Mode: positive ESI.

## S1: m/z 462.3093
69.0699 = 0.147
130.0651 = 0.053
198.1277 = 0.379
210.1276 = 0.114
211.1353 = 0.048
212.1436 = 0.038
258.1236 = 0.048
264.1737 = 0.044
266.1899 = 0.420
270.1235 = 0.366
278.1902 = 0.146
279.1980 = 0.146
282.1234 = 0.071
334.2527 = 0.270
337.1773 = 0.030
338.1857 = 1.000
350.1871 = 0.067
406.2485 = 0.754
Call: [M+H]+ of C29H39N3O2. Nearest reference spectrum echinulin, C=CC(C)(C)c1[nH]c2c(CC=C(C)C)cc(CC=C(C)C)cc2c1CC1NC(=O)C(C)NC1=O; the fit is partial, so an isomer is as likely. RT 7.4 min.
Peaks: 130.0651 C9H8N+ | 198.1277 C14H16N+ | 210.1276 C15H16N+ | 212.1436 C15H18N+ | 264.1737 C19H22N+ | 266.1899 C19H24N+ | 270.1235 C15H16N3O2+ | 278.1902 C20H24N+ | 279.1980 C20H25N+• | 282.1234 C16H16N3O2+ | 334.2527 C24H32N+ | 338.1857 C20H24N3O2+ | 350.1871 C21H24N3O2+ | 406.2485 C25H32N3O2+

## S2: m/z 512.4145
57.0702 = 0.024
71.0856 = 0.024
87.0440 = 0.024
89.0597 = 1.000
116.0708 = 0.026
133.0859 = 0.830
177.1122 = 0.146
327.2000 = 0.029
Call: Ion C26H58NO8+, likely [M+NH4]+ of C26H54O8; structure open. (p = 0.93). RT 7.7 min.
Peaks: 89.0597 C4H9O2+ | 133.0859 C6H13O3+ | 177.1122 C8H17O4+
Possible structures for C26H54O8 [M+NH4]+ (probability): Dodecylheptaglycol, CCCCCCCCCCCCOCCOCCOCCOCCOCCOCCOCCO 32% | CCCCCCCCCCC(C)OCCOCCOCCOCCOCCOCCOCCO (in silico) 4% | other 64%

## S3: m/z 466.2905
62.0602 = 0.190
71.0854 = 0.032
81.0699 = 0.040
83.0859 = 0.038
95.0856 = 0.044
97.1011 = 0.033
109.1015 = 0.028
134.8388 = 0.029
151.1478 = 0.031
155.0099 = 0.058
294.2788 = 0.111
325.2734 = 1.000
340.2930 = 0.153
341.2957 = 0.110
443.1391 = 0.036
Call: Level 3: LPE 17:1 | C22H44NO7P | [M+H]+. RT 7.0 min.
Peaks: 62.0602 C2H8NO+ | 81.0699 C6H9+ | 95.0856 C7H11+ | 155.0099 C3H8O5P+ | 294.2788 C19H36NO+ | 325.2734 C20H37O3+

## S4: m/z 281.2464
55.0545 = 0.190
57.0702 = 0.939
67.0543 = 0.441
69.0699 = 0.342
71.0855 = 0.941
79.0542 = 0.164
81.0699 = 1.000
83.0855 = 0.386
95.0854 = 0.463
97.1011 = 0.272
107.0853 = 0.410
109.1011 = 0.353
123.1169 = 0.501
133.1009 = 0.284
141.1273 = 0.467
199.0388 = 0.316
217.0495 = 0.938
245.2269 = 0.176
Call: Composition C18H33O2+; not identified further. (p = 1.00). RT 7.9 min.
Peaks: 55.0545 C4H7+ | 57.0702 C4H9+ | 67.0543 C5H7+ | 69.0699 C5H9+ | 71.0855 C5H11+ | 79.0542 C6H7+ | 81.0699 C6H9+ | 83.0855 C6H11+ | 95.0854 C7H11+ | 97.1011 C7H13+ | 107.0853 C8H11+ | 109.1011 C8H13+ | 123.1169 C9H15+ | 133.1009 C10H13+ | 141.1273 C9H17O+ | 245.2269 C18H29+

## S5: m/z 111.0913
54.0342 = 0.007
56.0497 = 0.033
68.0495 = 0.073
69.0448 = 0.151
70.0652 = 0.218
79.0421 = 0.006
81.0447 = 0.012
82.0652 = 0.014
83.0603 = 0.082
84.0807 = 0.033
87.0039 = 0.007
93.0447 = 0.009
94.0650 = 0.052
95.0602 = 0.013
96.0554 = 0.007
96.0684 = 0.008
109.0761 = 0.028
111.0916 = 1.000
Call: Composition C6H11N2+; not identified further. (p = 1.00). RT 11.6 min.
Peaks: 56.0497 C3H6N+ | 68.0495 C4H6N+ | 69.0448 C3H5N2+ | 70.0652 C4H8N+ | 81.0447 C4H5N2+ | 82.0652 C5H8N+ | 83.0603 C4H7N2+ | 84.0807 C5H10N+ | 94.0650 C6H8N+ | 95.0602 C5H7N2+ | 111.0916 C6H11N2+ precursor

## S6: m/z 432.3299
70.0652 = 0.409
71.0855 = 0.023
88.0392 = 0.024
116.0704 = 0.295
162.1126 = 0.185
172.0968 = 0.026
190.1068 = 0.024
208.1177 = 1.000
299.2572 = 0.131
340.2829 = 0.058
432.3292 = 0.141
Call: Tentative composition C23H46NO6+. (p = 0.57). RT 6.6 min.
Peaks: 70.0652 C4H8N+ | 116.0704 C5H10NO2+ | 162.1126 C7H16NO3+ | 208.1177 C8H18NO5+ | 299.2572 C18H35O3+ | 432.3292 C23H46NO6+ precursor

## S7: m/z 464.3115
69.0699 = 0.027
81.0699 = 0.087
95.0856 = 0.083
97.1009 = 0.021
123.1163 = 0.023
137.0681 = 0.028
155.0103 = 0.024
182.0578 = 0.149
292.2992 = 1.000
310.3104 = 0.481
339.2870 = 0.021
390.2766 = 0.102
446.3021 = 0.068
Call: C23H46NO6P, [M+H]+: LPE O-18:2 or an isomer (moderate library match). RT 7.3 min.
Peaks: 81.0699 C6H9+ | 95.0856 C7H11+ | 97.1009 C7H13+ | 123.1163 C9H15+ | 155.0103 C3H8O5P+ | 292.2992 C20H38N+ | 310.3104 C20H40NO+ | 390.2766 C20H41NO4P+ | 446.3021 C23H45NO5P+

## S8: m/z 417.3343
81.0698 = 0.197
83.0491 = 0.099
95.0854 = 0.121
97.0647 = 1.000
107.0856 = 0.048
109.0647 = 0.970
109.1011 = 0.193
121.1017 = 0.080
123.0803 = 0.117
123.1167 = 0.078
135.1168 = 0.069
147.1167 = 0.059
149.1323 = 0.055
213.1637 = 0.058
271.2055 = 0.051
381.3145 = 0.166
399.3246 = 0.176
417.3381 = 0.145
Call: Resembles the [M+H]+ spectrum of testosterone 4-methylvalerate (CC(C)CCC(=O)OC1CCC2C3CCC4=CC(=O)CCC4(C)C3CCC12C, m/z 387.2894); the precursor differs by +C2H6. That gives C27H44O3 ([M+H]+). Treat the relationship as a lead only. RT 7.5 min.
Peaks: 81.0698 C6H9+ | 83.0491 C5H7O+ | 95.0854 C7H11+ | 97.0647 C6H9O+ | 107.0856 C8H11+ | 109.0647 C7H9O+ | 109.1011 C8H13+ | 121.1017 C9H13+ | 123.0803 C8H11O+ | 123.1167 C9H15+ | 135.1168 C10H15+ | 147.1167 C11H15+ | 149.1323 C11H17+ | 213.1637 C16H21+ | 417.3381 C27H45O3+ precursor

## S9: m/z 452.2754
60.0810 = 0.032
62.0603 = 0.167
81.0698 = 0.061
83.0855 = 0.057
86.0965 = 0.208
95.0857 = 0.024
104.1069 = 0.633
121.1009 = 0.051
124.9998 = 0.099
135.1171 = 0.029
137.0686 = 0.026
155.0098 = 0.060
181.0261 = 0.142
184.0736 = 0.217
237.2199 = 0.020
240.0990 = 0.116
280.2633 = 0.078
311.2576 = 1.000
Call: Composition C21H43NO7P+; not identified further. Likely class: Glycerophospholipids. (p = 1.00). RT 6.5 min.
Peaks: 62.0603 C2H8NO+ | 81.0698 C6H9+ | 83.0855 C6H11+ | 86.0965 C5H12N+ | 104.1069 C5H14NO+ | 121.1009 C9H13+ | 124.9998 C2H6O4P+ | 155.0098 C3H8O5P+ | 181.0261 C5H10O5P+ | 184.0736 C5H15NO4P+ | 240.0990 C8H19NO5P+ | 280.2633 C18H34NO+ | 311.2576 C19H35O3+

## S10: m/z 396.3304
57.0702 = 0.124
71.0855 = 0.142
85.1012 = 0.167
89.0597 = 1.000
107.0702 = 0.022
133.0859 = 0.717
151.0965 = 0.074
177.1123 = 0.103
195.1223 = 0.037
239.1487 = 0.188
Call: Ion C20H46NO6+, likely [M+NH4]+ of C20H42O6; structure open. (p = 0.96). RT 7.3 min.
Peaks: 57.0702 C4H9+ | 71.0855 C5H11+ | 85.1012 C6H13+ | 89.0597 C4H9O2+ | 133.0859 C6H13O3+ | 151.0965 C6H15O4+ | 177.1123 C8H17O4+ | 239.1487 C10H23O6+
Possible structures for C20H42O6 [M+NH4]+ (probability): 2-[2-[2-[2-(2-decoxyethoxy)ethoxy]ethoxy]ethoxy]ethanol, CCCCCCCCCCOCCOCCOCCOCCOCCO 14% | CCCCCCCCC(C)OCCOCCOCCOCCOCCO 13% | CCCCCCC(C)CCOCCOCCOCCOCCOCCO 4% | CCCCCCCC(CC)OCCOCCOCCOCCOCCO 3% | other 66%

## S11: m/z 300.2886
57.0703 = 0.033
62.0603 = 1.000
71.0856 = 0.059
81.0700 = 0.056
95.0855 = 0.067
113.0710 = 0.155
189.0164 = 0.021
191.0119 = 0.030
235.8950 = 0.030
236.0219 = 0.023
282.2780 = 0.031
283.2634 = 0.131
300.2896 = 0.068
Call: N-acylethanolamine; NAE 16:0; C18H37NO2; [M+H]+. RT 8.1 min.
Peaks: 62.0603 C2H8NO+ | 71.0856 C5H11+ | 81.0700 C6H9+ | 95.0855 C7H11+ | 283.2634 C18H35O2+ | 300.2896 C18H38NO2+ precursor

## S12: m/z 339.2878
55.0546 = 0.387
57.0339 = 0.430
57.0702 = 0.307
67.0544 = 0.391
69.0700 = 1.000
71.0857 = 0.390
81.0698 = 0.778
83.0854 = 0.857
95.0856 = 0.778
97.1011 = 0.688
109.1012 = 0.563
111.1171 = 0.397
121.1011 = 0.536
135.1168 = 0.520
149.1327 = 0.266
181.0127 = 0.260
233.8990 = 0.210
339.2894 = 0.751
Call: Composition C21H39O3+; not identified further. (p = 1.00). RT 7.0 min.
Peaks: 55.0546 C4H7+ | 57.0339 C3H5O+ | 57.0702 C4H9+ | 67.0544 C5H7+ | 69.0700 C5H9+ | 71.0857 C5H11+ | 81.0698 C6H9+ | 83.0854 C6H11+ | 95.0856 C7H11+ | 97.1011 C7H13+ | 109.1012 C8H13+ | 111.1171 C8H15+ | 121.1011 C9H13+ | 135.1168 C10H15+ | 149.1327 C11H17+ | 339.2894 C21H39O3+ precursor

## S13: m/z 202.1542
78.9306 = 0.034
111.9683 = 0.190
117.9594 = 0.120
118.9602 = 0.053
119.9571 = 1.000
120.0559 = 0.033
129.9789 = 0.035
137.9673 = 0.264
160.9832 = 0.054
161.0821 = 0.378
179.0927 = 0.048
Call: Unknown. RT 8.1 min.

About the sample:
Source: Loxodonta africana
Mass spectrometer: Q Exactive
Preparation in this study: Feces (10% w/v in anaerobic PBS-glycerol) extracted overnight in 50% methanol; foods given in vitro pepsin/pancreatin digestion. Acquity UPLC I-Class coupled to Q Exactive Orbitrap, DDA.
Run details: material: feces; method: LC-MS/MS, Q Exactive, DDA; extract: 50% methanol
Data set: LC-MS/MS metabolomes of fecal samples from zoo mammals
Tags: Feces
MassIVE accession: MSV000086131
